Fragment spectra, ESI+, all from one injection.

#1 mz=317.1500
strong (>30%): 299.1390 [C17H19N2O3+] 257.1288 [C15H17N2O2+] 271.1451 [C16H19N2O2+]
medium (5-30%): 317.1481 [C17H21N2O4+ (precursor)] 258.1310 104.8552 55.0720
Call: C17H21N2O4+; most likely C17H20N2O4 as [M+H]+. No structure assigned. Estimated probability 0.86. Elutes at 231 s.

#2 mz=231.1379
strong (>30%): 161.0598 [C10H9O2+]
medium (5-30%): 231.1386 [C15H19O2+ (precursor)] 175.0753 [C11H11O2+] 213.1282 [C15H17O+] 162.0632 189.1275 [C13H17O+]
weak (<5%): 203.1177 171.0807 189.0914 127.0086 133.0644 160.0986 107.8661
Call: The ion is C15H19O2+. Estimated probability 1.00. Elutes at 222 s.

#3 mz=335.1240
strong (>30%): 150.0550 [C8H8NO2+] 69.0703 [C5H9+] 218.1175 [C13H16NO2+] 246.1122 [C14H16NO3+] 317.1141 [C16H17N2O5+]
medium (5-30%): 166.0499 [C8H8NO3+] 97.0650 [C6H9O+] 228.1019 [C14H14NO2+] 289.1183 [C15H17N2O4+] 202.1232 [C13H16NO+] 335.1234 [C16H19N2O6+ (precursor)] 200.1066 [C13H14NO+] 287.1021 [C15H15N2O4+] 137.0597 [C8H9O2+] 174.1278 [C12H16N+] 140.0703 [C7H10NO2+] 151.0584 176.0338 [C9H6NO3+]
weak (<5%): 272.0927 [C15H14NO4+] 271.1092 234.1144 138.0549 [C7H8NO2+] 70.0734 122.0597 [C7H8NO+] 274.1071 [C15H16NO4+] 273.1235 [C15H17N2O3+] 74.0169
Call: The ion is C16H19N2O6+. Estimated probability 0.95. Elutes at 208 s.

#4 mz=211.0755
strong (>30%): 211.0758 [C14H11O2+ (precursor)] 183.0805 [C13H11O+]
medium (5-30%): 155.0856 [C12H11+] 153.0702 [C12H9+] 165.0696 [C13H9+] 81.0699 55.0184 [C3H3O+]
weak (<5%): 195.8195 95.9392 147.1171 67.0602 51.0485
Call: The ion is C14H11O2+. Estimated probability 1.00. Elutes at 200 s.

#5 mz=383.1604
strong (>30%): 58.0657 [C3H8N+] 340.1184 [C19H18NO5+] 159.0680 [C10H9NO+•] 202.1100 [C12H14N2O+•] 383.1596 [C21H23N2O5+ (precursor)]
medium (5-30%): 187.0867 [C11H11N2O+] 174.0546 [C10H8NO2+] 341.1217 158.0606 [C10H8NO+]
weak (<5%): 146.0600 [C9H8NO+] 188.0364 271.0547 341.8205 91.0009
Call: C21H23N2O5+ fits the precursor and fragments; [M+H]+ of C21H22N2O5. Structure not assigned. Elutes at 197 s.

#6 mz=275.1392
strong (>30%): 275.1393 [C15H19N2O3+ (precursor)] 229.1338 [C14H17N2O+] 257.1288 [C15H17N2O2+]
medium (5-30%): 247.1451 [C14H19N2O2+] 242.1057 [C14H14N2O2+•] 122.0604 [C7H8NO+] 227.0822 [C13H11N2O2+] 201.1389 [C13H17N2+]
weak (<5%): 241.0981 [C14H13N2O2+] 202.1236 [C13H16NO+] 228.0903 230.1384 255.1129 172.0994 229.0978 [C13H13N2O2+] 230.1178 [C14H16NO2+] 258.1345 213.1040 214.0870 [C13H12NO2+] 239.1181 [C15H15N2O+] 261.8983 124.0763 [C7H10NO+] 163.2137 53.0391 120.8677
Call: C15H19N2O3+; most likely C15H18N2O3 as [M+H]+. No structure assigned. Estimated probability 0.95. Elutes at 199 s.

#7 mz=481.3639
strong (>30%): 293.2115 [C18H29O3+] 481.3636 [C27H49N2O5+ (precursor)]
medium (5-30%): 463.3530 [C27H47N2O4+] 112.1121 [C7H14N+] 392.2808 [C23H38NO4+] 129.1386 [C7H17N2+] 100.0759 [C5H10NO+] 155.1181 [C8H15N2O+] 128.0704 [C6H10NO2+]
weak (<5%): 213.0148 294.2151 290.8682 267.9866
Call: Tentative composition C27H49N2O5+. Estimated probability 0.73. Elutes at 266 s.

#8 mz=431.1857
strong (>30%): 133.0648 [C9H9O+]
medium (5-30%): 145.0650 [C10H9O+] 107.0492 [C7H7O+] 413.1744 [C27H25O4+] 275.1056 239.1065 [C16H15O2+] 319.1335 [C21H19O3+] 134.0678 171.0801 [C12H11O+] 281.1187 301.1231 [C21H17O2+] 265.1222 [C18H17O2+] 121.0644 [C8H9O+]
weak (<5%): 377.0378 105.0699 [C8H9+] 86.0965 103.1233 61.9460
Call: The ion is C27H27O5+. Estimated probability 0.94. Elutes at 247 s.

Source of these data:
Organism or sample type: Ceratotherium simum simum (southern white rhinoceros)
Instrument: Q Exactive
Extract: methanol-water (1:1)
Health: healthy
Material: feces
Method: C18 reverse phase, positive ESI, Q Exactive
Sex: female
Data set: SD Zoo - Rhino fecal samples 2019
Tags: Rhino, fecal
Repository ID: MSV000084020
